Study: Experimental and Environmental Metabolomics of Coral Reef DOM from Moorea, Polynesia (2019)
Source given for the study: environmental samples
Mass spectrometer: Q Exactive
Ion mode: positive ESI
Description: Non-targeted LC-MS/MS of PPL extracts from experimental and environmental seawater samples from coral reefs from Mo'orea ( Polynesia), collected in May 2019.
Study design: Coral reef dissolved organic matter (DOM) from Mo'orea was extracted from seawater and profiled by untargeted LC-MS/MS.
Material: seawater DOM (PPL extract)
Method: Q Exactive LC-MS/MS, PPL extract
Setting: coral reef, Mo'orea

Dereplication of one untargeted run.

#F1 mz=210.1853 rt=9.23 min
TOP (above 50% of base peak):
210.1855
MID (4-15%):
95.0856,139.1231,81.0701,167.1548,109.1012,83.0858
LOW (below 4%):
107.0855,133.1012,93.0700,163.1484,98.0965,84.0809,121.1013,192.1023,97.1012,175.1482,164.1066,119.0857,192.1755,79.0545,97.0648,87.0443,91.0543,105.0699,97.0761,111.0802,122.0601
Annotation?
Composition C13H24NO+; not identified further.
Fragment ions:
- 79.0545 C6H7+
- 81.0701 C6H9+
- 83.0858 C6H11+
- 84.0809 C5H10N+
- 91.0543 C7H7+
- 93.0700 C7H9+
- 95.0856 C7H11+
- 97.0648 C6H9O+
- 97.1012 C7H13+
- 98.0965 C6H12N+
- 105.0699 C8H9+
- 107.0855 C8H11+
- 109.1012 C8H13+
- 111.0802 C7H11O+ (loss of C6H13N)
- 121.1013 C9H13+ (loss of C4H11NO)
- 133.1012 C10H13+ (loss of C3H11NO)
- 163.1484 C12H19+ (loss of CH5NO)
- 175.1482 C13H19+ (loss of H2O + NH3)
- 192.1755 C13H22N+ (loss of H2O)
- 210.1855 C13H24NO+ precursor

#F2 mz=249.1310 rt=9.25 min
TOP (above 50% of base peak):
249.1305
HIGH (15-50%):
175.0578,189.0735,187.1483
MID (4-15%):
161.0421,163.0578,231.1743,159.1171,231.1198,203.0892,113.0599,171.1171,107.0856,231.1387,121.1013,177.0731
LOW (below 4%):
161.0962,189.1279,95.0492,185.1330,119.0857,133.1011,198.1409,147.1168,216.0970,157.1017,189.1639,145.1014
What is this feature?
Ion formula probably C15H21OS+.
Fragment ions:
- 95.0492 C6H7O+
- 107.0856 C8H11+
- 119.0857 C9H11+
- 121.1013 C9H13+
- 133.1011 C10H13+
- 145.1014 C11H13+
- 147.1168 C11H15+
- 157.1017 C12H13+ (loss of C3H8OS)
- 159.1171 C12H15+ (loss of C3H6OS)
- 161.0421 C10H9S+ (loss of C5H12O)
- 161.0962 C11H13O+ (loss of C4H8S)
- 163.0578 C10H11S+ (loss of C5H10O)
- 171.1171 C13H15+ (loss of C2H6OS)
- 175.0578 C11H11S+ (loss of C4H10O)
- 177.0731 C11H13S+ (loss of C4H8O)
- 185.1330 C14H17+ (loss of CH4OS)
- 187.1483 C14H19+ (loss of CH2OS)
- 189.0735 C12H13S+ (loss of C3H8O)
- 189.1279 C13H17O+ (loss of C2H4S)
- 189.1639 C14H21+ (loss of COS)
- 203.0892 C13H15S+ (loss of C2H6O)
- 231.1198 C15H19S+ (loss of H2O)
- 249.1305 C15H21OS+ precursor

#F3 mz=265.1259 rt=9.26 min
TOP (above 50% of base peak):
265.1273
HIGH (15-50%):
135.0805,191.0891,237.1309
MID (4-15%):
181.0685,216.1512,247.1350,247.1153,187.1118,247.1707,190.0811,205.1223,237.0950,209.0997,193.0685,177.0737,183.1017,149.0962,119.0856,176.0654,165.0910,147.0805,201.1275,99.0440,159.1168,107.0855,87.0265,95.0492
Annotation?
Ion formula probably C15H21O2S+.
Fragment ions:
- 87.0265 C4H7S+
- 95.0492 C6H7O+
- 99.0440 C5H7O2+
- 107.0855 C8H11+
- 119.0856 C9H11+
- 135.0805 C9H11O+
- 147.0805 C10H11O+
- 149.0962 C10H13O+
- 159.1168 C12H15+
- 165.0910 C10H13O2+
- 176.0654 C11H12S+•
- 177.0737 C11H13S+ (loss of C4H8O2)
- 181.0685 C10H13OS+ (loss of C5H8O)
- 187.1118 C13H15O+ (loss of C2H6OS)
- 190.0811 C12H14S+•
- 191.0891 C12H15S+ (loss of C3H6O2)
- 193.0685 C11H13OS+ (loss of C4H8O)
- 201.1275 C14H17O+ (loss of CH4OS)
- 205.1223 C13H17O2+ (loss of C2H4S)
- 209.0997 C12H17OS+ (loss of C3H4O)
- 216.1512 C15H20O+•
- 237.0950 C13H17O2S+ (loss of C2H4)
- 237.1309 C14H21OS+ (loss of CO)
- 247.1153 C15H19OS+ (loss of H2O)
- 265.1273 C15H21O2S+ precursor

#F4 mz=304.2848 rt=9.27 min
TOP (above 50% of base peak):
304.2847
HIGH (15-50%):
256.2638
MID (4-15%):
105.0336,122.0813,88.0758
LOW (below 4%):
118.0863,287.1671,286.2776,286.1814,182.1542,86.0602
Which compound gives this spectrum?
Ion formula probably C17H38NO3+.
Fragment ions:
- 88.0758 C4H10NO+
- 118.0863 C5H12NO2+
- 122.0813 C4H12NO3+
- 256.2638 C16H34NO+ (loss of CH4O2)
- 304.2847 C17H38NO3+ precursor

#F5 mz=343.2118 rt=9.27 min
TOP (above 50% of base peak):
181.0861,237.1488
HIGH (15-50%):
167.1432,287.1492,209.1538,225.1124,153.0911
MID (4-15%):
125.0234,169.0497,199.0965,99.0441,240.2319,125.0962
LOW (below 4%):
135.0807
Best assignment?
Ion C18H31O6+, likely [M+H]+ of C18H30O6; structure open.
Fragment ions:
- 99.0441 C5H7O2+
- 125.0234 C6H5O3+
- 125.0962 C8H13O+
- 153.0911 C9H13O2+
- 167.1432 C11H19O+
- 169.0497 C8H9O4+
- 181.0861 C10H13O3+
- 199.0965 C10H15O4+
- 209.1538 C13H21O2+
- 225.1124 C12H17O4+
- 237.1488 C14H21O3+
- 287.1492 C14H23O6+ (loss of C4H8)
